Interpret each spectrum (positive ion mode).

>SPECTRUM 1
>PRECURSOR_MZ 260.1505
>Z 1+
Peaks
81.0701,221 C6H9+
99.0837,138
100.0396,505 C4H6NO2+
101.0441,165
116.0723,145
118.0516,152
121.0657,117 C8H9O+
139.0776,117
146.0446,999 C5H8NO4+
147.0480,179
177.1278,126
207.1412,126
214.1429,330
243.1228,126 C12H19O5+ (loss of NH3)
Composition C12H22NO5+; not identified further. (p = 0.94). Elutes at 2.8 min.

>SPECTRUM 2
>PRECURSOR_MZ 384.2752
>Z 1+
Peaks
79.0541,24 C6H7+
81.0704,40 C6H9+
83.0837,28
85.0274,42
93.0691,22
95.0854,37 C7H11+
107.0855,24 C8H11+
109.1027,19
121.1021,52 C9H13+
163.1483,111 C12H19+
164.1577,17
181.1601,58 C12H21O+
213.0814,19
384.2762,999 C21H38NO5+ (precursor)
Composition C21H38NO5+; not identified further. (p = 0.91). Elutes at 3.7 min.

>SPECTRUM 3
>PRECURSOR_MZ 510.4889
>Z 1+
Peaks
79.0498,80
82.0667,79
95.0873,81
121.1004,53
153.0991,51
212.2059,49
236.2397,406
237.2355,81
252.2697,98 C17H34N+
264.2701,999 C18H34N+
265.2762,274
282.2810,137 C18H36NO+
492.4813,276 C32H62NO2+ (loss of H2O)
493.4721,49
Lipid: Cer 32:1;O2 (C32H63NO3, [M+H]+). Elutes at 9.2 min.

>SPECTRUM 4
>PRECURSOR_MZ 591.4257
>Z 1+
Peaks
81.0686,36
107.0875,32
337.1088,36
411.3622,999 C29H47O+
412.3688,398
413.3668,38
429.3740,100 C29H49O2+
430.3799,40
589.3537,38
589.4308,364
Ion C35H59O7+, likely [M+H]+ of C35H58O7; structure open. (p = 0.91). Elutes at 6.7 min.
Structure candidates for C35H58O7 [M+H]+, most likely first: CCC(CCC(C)C1CCC2C3C(=O)C=C4CC(OC5OC(CO)C(O)C(O)C5O)CCC4(C)C3CCC12C)C(C)C 47%; something else 53%

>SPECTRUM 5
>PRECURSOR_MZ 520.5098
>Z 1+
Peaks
81.0685,65
123.0832,45
147.0665,43
173.0100,49
176.0674,52
227.0240,43
252.2679,135
264.2688,999 C18H34N+
265.2747,143
266.2805,50
282.2799,77 C18H36NO+
330.1514,41
415.0432,61
520.5131,139 C34H66NO2+ (precursor)
Composition C34H66NO2+; not identified further. Likely class: Sphingolipids. (p = 1.00). Elutes at 9.8 min.

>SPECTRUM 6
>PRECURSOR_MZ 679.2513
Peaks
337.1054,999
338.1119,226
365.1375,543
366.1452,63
No annotation. Elutes at 5.3 min.

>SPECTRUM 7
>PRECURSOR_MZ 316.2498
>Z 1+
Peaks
85.0283,635 C4H5O2+
86.0306,23
105.0337,114 C7H5O+
144.1042,29
149.0608,659 C9H9O2+
150.0648,80
155.1466,65
257.1767,218 C14H25O4+ (loss of C3H9N)
316.2502,999 C17H34NO4+ (precursor)
Composition C17H34NO4+; not identified further. (p = 1.00). Elutes at 3.6 min.

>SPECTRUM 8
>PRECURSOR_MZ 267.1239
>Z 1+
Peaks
99.0437,294 C5H7O2+
115.0548,187 C9H7+
127.0764,138 C7H11O2+
129.0695,148 C10H9+
131.0865,268 C10H11+
141.0716,192
159.0841,170
169.0743,118
173.0985,113
187.0749,123
231.1363,209
249.1139,999 C14H17O4+ (loss of H2O)
249.1545,108
250.1201,300
Composition C14H19O5+; not identified further. (p = 0.99). Elutes at 2.9 min.

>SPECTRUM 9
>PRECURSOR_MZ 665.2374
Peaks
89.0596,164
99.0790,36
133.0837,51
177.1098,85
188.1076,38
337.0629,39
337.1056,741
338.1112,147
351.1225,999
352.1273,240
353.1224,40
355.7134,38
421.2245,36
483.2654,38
Unknown. Elutes at 5.0 min.

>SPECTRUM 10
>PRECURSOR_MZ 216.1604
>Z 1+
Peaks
86.0603,330 C4H8NO+
87.0443,173 C4H7O2+
95.0860,82 C7H11+
98.0611,52 C5H8NO+
130.1227,211 C7H16NO+ (loss of C4H6O2)
170.1541,47 C10H20NO+ (loss of CH2O2)
198.1495,988 C11H20NO2+ (loss of H2O)
199.1535,101
216.1607,999 C11H22NO3+ (precursor)
Ion C11H22NO3+, likely [M+H]+ of C11H21NO3; structure open. Likely class: Carboxylic acids and derivatives. (p = 0.91). Elutes at 2.7 min.

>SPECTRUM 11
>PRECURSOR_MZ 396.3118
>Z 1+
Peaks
81.0708,98 C6H9+
83.0840,92
85.0280,645 C4H5O2+
105.0342,72 C7H5O+
109.1022,100 C8H13+
144.0988,103
207.0966,54
241.1049,62
255.2069,67
322.2150,64
337.1151,117
342.6553,62
394.2436,59
396.3132,999 C23H42NO4+ (precursor)
Composition C23H42NO4+; not identified further. Likely class: Fatty Acyls. (p = 0.97). Elutes at 4.6 min.

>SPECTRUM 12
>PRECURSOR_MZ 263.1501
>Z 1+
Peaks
83.0855,264 C6H11+
97.1009,304 C7H13+
109.1017,269 C8H13+
125.0961,569 C8H13O+
127.1130,376 C8H15O+
168.1392,145
171.1028,367 C9H15O3+ (loss of C3H8O3)
189.1135,831 C9H17O4+ (loss of C3H6O2)
209.1555,446
216.1440,397
227.1296,999 C12H19O4+ (loss of 2 H2O)
227.1655,825
228.1321,254
245.1391,705 C12H21O5+ (loss of H2O)
Ion C12H23O6+, likely [M+H]+ of C12H22O6; structure open. (p = 0.96). Elutes at 2.9 min.

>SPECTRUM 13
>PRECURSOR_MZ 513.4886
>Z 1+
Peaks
81.0698,231 C6H9+
83.0855,168 C6H11+
85.1002,502
95.0851,366 C7H11+
97.1001,200
99.1181,94 C7H15+
103.0748,73 C5H11O2+
109.1015,225 C8H13+
123.1188,102
239.2378,556 C16H31O+
240.2399,124
257.2486,999 C16H33O2+
258.2547,149
275.2614,272
Composition C32H65O4+; not identified further. (p = 1.00). Elutes at 7.2 min.

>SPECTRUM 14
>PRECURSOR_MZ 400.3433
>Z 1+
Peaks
83.0816,24
85.0280,591 C4H5O2+
85.1017,20
86.0320,26
86.0957,23
134.0609,20
144.1017,27 C7H14NO2+
163.0748,46
278.1481,27
295.0739,67
297.8552,19
341.2735,111
398.3249,19
400.3430,999 C23H46NO4+ (precursor)
Composition C23H46NO4+; not identified further. (p = 1.00). Elutes at 5.3 min.

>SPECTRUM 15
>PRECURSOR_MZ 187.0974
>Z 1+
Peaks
79.0544,86 C6H7+
81.0703,196 C6H9+
83.0518,44
84.9571,118
95.0828,102
123.0802,999 C8H11O+ (loss of CH2O2 + H2O)
124.0851,95
140.1053,43
141.0893,172
151.0770,121
163.9370,59
169.0859,186 C9H13O3+ (loss of H2O)
185.0155,55
187.0963,131 C9H15O4+ (precursor)
Ion C9H15O4+, likely [M+H]+ of C9H14O4; structure open. (p = 0.93). Elutes at 2.8 min.
Structure candidates for C9H14O4 [M+H]+, most likely first: 3-(7-oxooxepan-2-yl)propanoic acid, O=C(O)CCC1CCCCC(=O)O1 6%; something else 94%

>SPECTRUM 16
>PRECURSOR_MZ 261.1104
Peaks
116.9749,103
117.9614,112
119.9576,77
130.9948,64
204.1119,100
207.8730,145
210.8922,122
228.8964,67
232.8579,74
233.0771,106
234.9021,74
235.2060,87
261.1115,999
No confident match or formula. Elutes at 7.4 min.

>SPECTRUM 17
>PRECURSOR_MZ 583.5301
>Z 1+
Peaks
83.0858,104 C6H11+
97.1012,119 C7H13+
135.1171,94 C10H15+
139.1125,95 C9H15O+
149.1330,97 C11H17+
163.1487,94 C12H19+
185.1534,93 C11H21O2+
247.2429,288 C18H31+
265.2538,999 C18H33O+
266.2578,196
283.2648,830 C18H35O2+
284.2688,138
299.1410,414
529.5026,131 C36H65O2+ (loss of 3 H2O)
Ion C36H71O5+, likely [M+H]+ of C36H70O5; structure open. Likely class: Fatty Acyls. (p = 0.94). Elutes at 9.5 min.
Structure candidates for C36H70O5 [M+H]+, most likely first: 12-(12-hydroxyoctadecanoyloxy)octadecanoic acid, CCCCCCC(O)CCCCCCCCCCC(=O)OC(CCCCCC)CCCCCCCCCCC(=O)O 13%; 12-(7-hydroxyoctadecanoyloxy)octadecanoic acid, CCCCCCCCCCCC(O)CCCCCC(=O)OC(CCCCCC)CCCCCCCCCCC(=O)O 6%; something else 81%

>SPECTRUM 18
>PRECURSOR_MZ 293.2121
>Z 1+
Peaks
81.0343,250 C5H5O+
95.0486,120 C6H7O+
97.1013,70 C7H13+
99.0828,92
100.0849,56
151.1125,685 C10H15O+
157.1048,75
159.1146,69
163.1103,74
177.1283,97 C12H17O+
223.1328,63 C13H19O3+ (loss of C5H10)
247.2072,106 C17H27O+ (loss of CH2O2)
275.1999,143
293.2133,999 C18H29O3+ (precursor)
Composition C18H29O3+; not identified further. (p = 0.98). Elutes at 4.9 min.
Structure candidates for C18H28O3 [M+H]+, most likely first: Mueggelone, CCC=CCC1OC1C=CC1CCCCCCCC(=O)O1 14%; 12,13(S)-EOTrE, CCC=CCC1OC1=CC=CCCCCCCCC(=O)O 4%; something else 82%

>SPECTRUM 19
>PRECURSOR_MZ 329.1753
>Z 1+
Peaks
85.0283,267 C4H5O2+
93.0693,117 C7H9+
99.0443,132 C5H7O2+
105.0326,190
105.0724,103
107.0847,228
127.0754,115 C7H11O2+
133.0640,162
143.0703,132 C7H11O3+
149.0604,999 C9H9O2+
151.1160,118
209.1525,103
223.1249,103
293.2183,112
Composition C20H25O4+; not identified further. (p = 0.98). Elutes at 3.3 min.

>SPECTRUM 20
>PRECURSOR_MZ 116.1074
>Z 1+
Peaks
80.1013,8
81.0701,28 C6H9+ (loss of H2O + NH3)
88.0761,25 C4H10NO+ (loss of C2H4)
97.0655,19
116.1077,999 C6H14NO+ (precursor)
Composition C6H14NO+; not identified further. (p = 0.99). Elutes at 2.9 min.

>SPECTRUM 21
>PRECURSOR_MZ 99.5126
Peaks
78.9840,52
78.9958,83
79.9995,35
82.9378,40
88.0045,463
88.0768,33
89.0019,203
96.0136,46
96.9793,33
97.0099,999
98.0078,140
Not annotated. Elutes at 8.6 min.

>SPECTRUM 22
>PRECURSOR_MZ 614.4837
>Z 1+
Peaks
85.1017,242 C6H13+
89.0593,961 C4H9O2+
127.1494,150 C9H19+
133.0865,999 C6H13O3+
177.1126,517 C8H17O4+
183.2124,224 C13H27+
221.1422,275 C13H19NO2+•
271.2630,154 C17H35O2+
315.2912,183 C19H39O3+
325.2004,146
415.2557,410 C18H39O10+
597.4590,819 C31H65O10+ (loss of NH3)
598.4602,281
614.4858,594 C31H68NO10+ (precursor)
Composition C31H68NO10+; not identified further. (p = 0.98). Elutes at 6.1 min.

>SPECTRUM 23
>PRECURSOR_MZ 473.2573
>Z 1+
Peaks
95.0852,56 C7H11+
107.0863,94 C8H11+
109.1003,77
121.0648,58 C8H9O+
133.1016,76 C10H13+
135.1194,57
147.1166,77 C11H15+
161.1330,100 C12H17+
227.1288,215 C12H19O4+
245.1423,175
261.1102,131
275.2040,58 C15H31O2S+
357.2819,999 C21H41O2S+
358.2848,158
Ion C24H41O7S+, likely [M+H]+ of C24H40O7S; structure open. (p = 0.93). Elutes at 3.9 min.

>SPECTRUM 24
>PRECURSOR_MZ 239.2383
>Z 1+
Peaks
81.0700,242 C6H9+
83.0824,165
85.1013,999 C6H13+
95.0851,520 C7H11+
96.0882,118
97.1045,145
99.0792,81
105.0350,173
106.0374,105
109.1011,386 C8H13+
111.1188,139
123.1175,253 C9H15+
152.0260,80
163.0780,81
Composition C16H31O+; not identified further. May be an in-source fragment. (p = 0.97). Elutes at 7.2 min.

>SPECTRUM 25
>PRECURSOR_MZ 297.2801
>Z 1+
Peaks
81.0690,316
83.0852,569 C6H11+
93.0704,282 C7H9+
95.0856,361 C7H11+
97.0648,362 C6H9O+
97.1012,367 C7H13+
109.1018,270 C8H13+
111.1168,285 C8H15+
121.1014,401 C9H13+
135.1177,477 C10H15+
149.1334,471 C11H17+
163.1485,243 C12H19+
247.2436,999 C18H31+ (loss of CH6O2)
265.2546,620 C18H33O+ (loss of CH4O)
Composition C19H37O2+; not identified further. (p = 1.00). Elutes at 6.9 min.

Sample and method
Organism: Homo sapiens
Mass spectrometer: maXis
Preparation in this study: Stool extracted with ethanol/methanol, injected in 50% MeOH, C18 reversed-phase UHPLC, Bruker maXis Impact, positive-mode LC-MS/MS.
Extract: ethanol extraction
Clinical group: rotavirus vaccine non-responder
Material: stool
Recent antibiotic use: <1 week
Project: CMI - UVA Fecal Metabolomics 10.11.2018
